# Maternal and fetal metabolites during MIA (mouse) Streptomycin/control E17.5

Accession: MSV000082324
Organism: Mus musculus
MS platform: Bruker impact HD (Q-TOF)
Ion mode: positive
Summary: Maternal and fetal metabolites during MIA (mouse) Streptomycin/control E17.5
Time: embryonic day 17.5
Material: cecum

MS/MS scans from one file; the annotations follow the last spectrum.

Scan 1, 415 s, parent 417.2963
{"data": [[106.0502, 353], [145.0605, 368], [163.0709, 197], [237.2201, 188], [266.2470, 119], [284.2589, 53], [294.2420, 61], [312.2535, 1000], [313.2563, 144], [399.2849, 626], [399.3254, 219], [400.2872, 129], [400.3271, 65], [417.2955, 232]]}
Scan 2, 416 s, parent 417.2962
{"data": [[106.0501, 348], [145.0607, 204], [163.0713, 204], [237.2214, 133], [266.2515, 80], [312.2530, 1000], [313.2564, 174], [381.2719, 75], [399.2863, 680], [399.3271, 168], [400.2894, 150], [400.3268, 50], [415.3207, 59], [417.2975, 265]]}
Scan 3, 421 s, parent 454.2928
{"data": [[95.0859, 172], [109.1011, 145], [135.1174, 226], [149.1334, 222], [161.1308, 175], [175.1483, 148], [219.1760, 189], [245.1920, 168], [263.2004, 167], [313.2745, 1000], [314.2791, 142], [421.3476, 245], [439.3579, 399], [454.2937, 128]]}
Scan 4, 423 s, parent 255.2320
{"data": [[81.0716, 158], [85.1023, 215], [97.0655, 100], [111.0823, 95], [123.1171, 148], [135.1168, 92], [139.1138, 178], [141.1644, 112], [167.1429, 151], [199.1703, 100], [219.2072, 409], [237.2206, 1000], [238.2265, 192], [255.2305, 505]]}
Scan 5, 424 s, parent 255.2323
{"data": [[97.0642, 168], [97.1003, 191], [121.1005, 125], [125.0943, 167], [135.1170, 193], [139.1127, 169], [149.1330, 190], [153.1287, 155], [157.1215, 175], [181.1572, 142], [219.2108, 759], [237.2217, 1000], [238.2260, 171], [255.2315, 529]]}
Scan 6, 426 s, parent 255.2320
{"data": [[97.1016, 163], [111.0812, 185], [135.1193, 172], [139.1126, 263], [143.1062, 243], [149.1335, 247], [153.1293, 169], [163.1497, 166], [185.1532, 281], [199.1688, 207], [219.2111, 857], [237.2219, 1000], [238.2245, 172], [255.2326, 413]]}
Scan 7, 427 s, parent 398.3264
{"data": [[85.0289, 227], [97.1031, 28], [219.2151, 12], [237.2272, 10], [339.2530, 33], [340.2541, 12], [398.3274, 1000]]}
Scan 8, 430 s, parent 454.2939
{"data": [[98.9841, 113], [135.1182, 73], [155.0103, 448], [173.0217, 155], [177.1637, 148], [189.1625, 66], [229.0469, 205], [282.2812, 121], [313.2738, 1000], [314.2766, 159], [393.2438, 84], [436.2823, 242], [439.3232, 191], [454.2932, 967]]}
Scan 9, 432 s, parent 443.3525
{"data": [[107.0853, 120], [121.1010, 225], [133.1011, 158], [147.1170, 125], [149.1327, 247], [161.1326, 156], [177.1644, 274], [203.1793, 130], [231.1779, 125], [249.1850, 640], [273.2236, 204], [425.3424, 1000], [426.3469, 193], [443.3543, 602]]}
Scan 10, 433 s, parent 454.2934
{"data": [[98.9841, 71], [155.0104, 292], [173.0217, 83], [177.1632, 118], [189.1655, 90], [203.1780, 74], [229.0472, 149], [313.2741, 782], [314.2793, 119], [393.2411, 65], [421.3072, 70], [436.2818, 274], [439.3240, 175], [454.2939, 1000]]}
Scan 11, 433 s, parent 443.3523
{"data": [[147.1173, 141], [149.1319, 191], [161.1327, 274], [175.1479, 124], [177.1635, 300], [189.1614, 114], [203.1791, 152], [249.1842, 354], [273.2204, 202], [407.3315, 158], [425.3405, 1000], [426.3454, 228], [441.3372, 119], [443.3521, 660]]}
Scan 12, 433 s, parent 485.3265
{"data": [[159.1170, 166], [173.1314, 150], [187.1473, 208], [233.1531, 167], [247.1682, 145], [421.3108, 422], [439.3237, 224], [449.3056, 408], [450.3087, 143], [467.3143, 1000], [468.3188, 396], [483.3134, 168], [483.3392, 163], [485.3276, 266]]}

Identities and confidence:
1 (417.2963): Ion C21H41N2O6+, likely [M+H]+ of C21H40N2O6; structure open.
Chance of each structure for C21H40N2O6 [M+H]+: 20% CCCCCCCCCCCCCC(O)CC(=O)NCC(=O)NC(CO)C(=O)O (in silico); 4% CC(C)CCCCCCCCCCC(O)CC(=O)NCC(=O)NC(CO)C(=O)O (in silico); 76% none of these
Annotated peaks: 417.2955 C21H41N2O6+ precursor; 399.2849 C21H39N2O5+; 312.2535 C18H34NO3+; 294.2420 C18H32NO2+; 284.2589 C17H34NO2+; 266.2470 C17H32NO+; 163.0709 C5H11N2O4+; 145.0605 C5H9N2O3+; 106.0502 C3H8NO3+
2 (417.2962): Ion C21H41N2O6+, likely [M+H]+ of C21H40N2O6; structure open.
Chance of each structure for C21H40N2O6 [M+H]+: 20% CCCCCCCCCCCCCC(O)CC(=O)NCC(=O)NC(CO)C(=O)O (in silico); 4% CC(C)CCCCCCCCCCC(O)CC(=O)NCC(=O)NC(CO)C(=O)O (in silico); 76% none of these
Annotated peaks: 417.2975 C21H41N2O6+ precursor; 399.2863 C21H39N2O5+; 312.2530 C18H34NO3+; 237.2214 C16H29O+; 163.0713 C5H11N2O4+; 145.0607 C5H9N2O3+; 106.0501 C3H8NO3+
3 (454.2928): Fragments are those of a lysophosphatidylethanolamine. Mass fits LPE 16:0, C21H44NO7P, as [M+H]+.
Annotated peaks: 454.2937 C21H45NO7P+ precursor; 313.2745 C19H37O3+; 175.1483 C13H19+; 149.1334 C11H17+; 135.1174 C10H15+; 109.1011 C8H13+; 95.0859 C7H11+
4 (255.2320): Ion formula C16H31O2+; adduct and structure open.
Chance of each structure for C16H30O2 [M+H]+: 38% 5-hexadecanolide, CCCCCCCCCCCC1CCCC(=O)O1; 4% 6-(8-methyldecyl)oxan-2-one, CCC(C)CCCCCCCC1CCCC(=O)O1; 58% none of these
Annotated peaks: 255.2305 C16H31O2+ precursor; 237.2206 C16H29O+; 199.1703 C12H23O2+; 167.1429 C11H19O+; 141.1644 C10H21+; 135.1168 C10H15+; 123.1171 C9H15+; 97.0655 C6H9O+
5 (255.2323): Ion formula C16H31O2+; adduct and structure open.
Annotated peaks: 255.2315 C16H31O2+ precursor; 237.2217 C16H29O+; 219.2108 C16H27+; 157.1215 C9H17O2+; 139.1127 C9H15O+; 135.1170 C10H15+; 121.1005 C9H13+; 97.1003 C7H13+; 97.0642 C6H9O+
6 (255.2320): Ion formula C16H31O2+; adduct and structure open.
Annotated peaks: 255.2326 C16H31O2+ precursor; 237.2219 C16H29O+; 219.2111 C16H27+; 199.1688 C12H23O2+; 185.1532 C11H21O2+; 143.1062 C8H15O2+; 139.1126 C9H15O+; 111.0812 C7H11O+; 97.1016 C7H13+
7 (398.3264): [M+H]+ of CAR 16:1, C23H43NO4 (rule-based lipid annotation).
Annotated peaks: 398.3274 C23H44NO4+ precursor; 339.2530 C20H35O4+; 85.0289 C4H5O2+
8 (454.2939): [M+H]+ of LPE 16:0, C21H44NO7P (rule-based lipid annotation). The spectrum gives chain length, not branching or attachment site.
Annotated peaks: 454.2932 C21H45NO7P+ precursor; 436.2823 C21H43NO6P+; 313.2738 C19H37O3+; 229.0469 C6H14O7P+; 177.1637 C13H21+; 173.0217 C3H10O6P+; 155.0103 C3H8O5P+; 98.9841 H4O4P+
9 (443.3525): Level 3: related to the [M+H-H2O]+ ion of ChenoDeoxyCholic acid, CC(CCC(=O)O)C1CCC2C3C(O)CC4CC(O)CCC4(C)C3CCC12C, with +C5H8 (+68.0626 Da). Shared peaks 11, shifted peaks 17. That gives C29H47O3+. The scaffold is a hypothesis.
Annotated peaks: 443.3543 C29H47O3+ precursor; 425.3424 C29H45O2+; 249.1850 C16H25O2+; 203.1793 C15H23+; 177.1644 C13H21+; 161.1326 C12H17+; 149.1327 C11H17+; 147.1170 C11H15+; 133.1011 C10H13+; 121.1010 C9H13+; 107.0853 C8H11+
10 (454.2934): [M+H]+ of LPE 16:0, C21H44NO7P (rule-based lipid annotation).
Annotated peaks: 454.2939 C21H45NO7P+ precursor; 436.2818 C21H43NO6P+; 393.2411 C19H38O6P+; 313.2741 C19H37O3+; 229.0472 C6H14O7P+; 177.1632 C13H21+; 173.0217 C3H10O6P+; 155.0104 C3H8O5P+; 98.9841 H4O4P+
11 (443.3523): Ion formula C29H47O3+; adduct and structure open.
Annotated peaks: 443.3521 C29H47O3+ precursor; 425.3405 C29H45O2+; 407.3315 C29H43O+; 273.2204 C19H29O+; 249.1842 C16H25O2+; 203.1791 C15H23+; 177.1635 C13H21+; 175.1479 C13H19+; 161.1327 C12H17+; 149.1319 C11H17+; 147.1173 C11H15+
12 (485.3265): Ion formula C30H45O5+; adduct and structure open.
Annotated peaks: 485.3276 C30H45O5+ precursor; 467.3143 C30H43O4+; 449.3056 C30H41O3+; 421.3108 C29H41O2+; 233.1531 C15H21O2+; 187.1473 C14H19+; 159.1170 C12H15+
